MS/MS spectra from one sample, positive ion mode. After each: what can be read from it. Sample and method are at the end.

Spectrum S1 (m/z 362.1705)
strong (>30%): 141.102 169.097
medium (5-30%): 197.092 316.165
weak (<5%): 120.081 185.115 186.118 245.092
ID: C18H24N3O5+; most likely C18H23N3O5 as [M+H]+. No structure assigned. Likely class: Carboxylic acids and derivatives. Confidence 0.76. Observed at 614 s.
Possible structures for C18H23N3O5 [M+H]+ (probability): CC(C)C1N=C(O)C(CC(=O)NC(Cc2ccccc2)C(=O)O)N=C1O (in silico) (0.14); something else (0.86)
Assigned peaks: m/z 120.081 C8H10N+; m/z 141.102 C7H13N2O+; m/z 169.097 C8H13N2O2+; m/z 197.092 C9H13N2O3+; m/z 316.165 C17H22N3O3+ (loss of CH2O2)

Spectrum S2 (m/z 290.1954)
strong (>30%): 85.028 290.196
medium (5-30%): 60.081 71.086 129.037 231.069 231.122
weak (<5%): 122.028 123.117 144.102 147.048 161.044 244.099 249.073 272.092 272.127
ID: [M+H]+ of CAR 7:0;O, C14H27NO5 (rule-based lipid annotation). Observed at 616 s.
Assigned peaks: m/z 60.081 C3H10N+; m/z 71.086 C5H11+; m/z 85.028 C4H5O2+; m/z 144.102 C7H14NO2+; m/z 161.044 C6H9O5+; m/z 231.122 C11H19O5+ (loss of C3H9N); m/z 290.196 precursor

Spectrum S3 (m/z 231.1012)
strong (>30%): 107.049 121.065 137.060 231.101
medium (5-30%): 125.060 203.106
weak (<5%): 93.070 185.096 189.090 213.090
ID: C14H14O3, [M+H]+: Dihydroresveratrol or an isomer (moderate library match). Oc1ccc(CCc2cc(O)cc(O)c2)cc1. (Phenylpropanoids and polyketides / Stilbenes). Observed at 617 s.
Assigned peaks: m/z 107.049 C7H7O+; m/z 121.065 C8H9O+; m/z 125.060 C7H9O2+; m/z 137.060 C8H9O2+ (loss of C6H6O); m/z 213.090 C14H13O2+ (loss of H2O); m/z 231.101 precursor

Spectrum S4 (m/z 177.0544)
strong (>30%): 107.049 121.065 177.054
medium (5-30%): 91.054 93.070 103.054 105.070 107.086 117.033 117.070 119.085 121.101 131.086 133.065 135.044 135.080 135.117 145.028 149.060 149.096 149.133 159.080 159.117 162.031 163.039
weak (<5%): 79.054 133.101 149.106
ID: Ion formula C10H9O3+; adduct and structure open. Confidence 0.99. Observed at 617 s.
Assigned peaks: m/z 79.054 C6H7+ (loss of C4H2O3); m/z 91.054 C7H7+ (loss of C3H2O3); m/z 93.070 C7H9+ (loss of C3O3); m/z 103.054 C8H7+ (loss of C2H2O3); m/z 105.070 C8H9+ (loss of C2O3); m/z 107.049 C7H7O+ (loss of C3H2O2); m/z 117.033 C8H5O+ (loss of C2H4O2); m/z 121.065 C8H9O+ (loss of C2O2); m/z 133.065 C9H9O+ (loss of CO2); m/z 135.044 C8H7O2+ (loss of C2H2O); m/z 145.028 C9H5O2+ (loss of CH4O); m/z 149.060 C9H9O2+ (loss of CO); m/z 162.031 C9H6O3+•; m/z 163.039 C9H7O3+ (loss of CH2); m/z 177.054 precursor

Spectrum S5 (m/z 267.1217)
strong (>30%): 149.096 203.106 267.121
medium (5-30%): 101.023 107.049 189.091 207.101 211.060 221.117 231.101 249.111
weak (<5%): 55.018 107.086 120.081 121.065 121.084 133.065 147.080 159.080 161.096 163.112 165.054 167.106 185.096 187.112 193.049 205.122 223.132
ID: Not annotated. Observed at 619 s.

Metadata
Source: Homo sapiens
Run details: treatment: smokers; material: urine; method: LC-MS/MS positive, data-dependent MS2 setting IE1
Project: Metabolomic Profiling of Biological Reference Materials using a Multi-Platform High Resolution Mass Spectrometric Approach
Keywords: Metabolomics, Biofluid
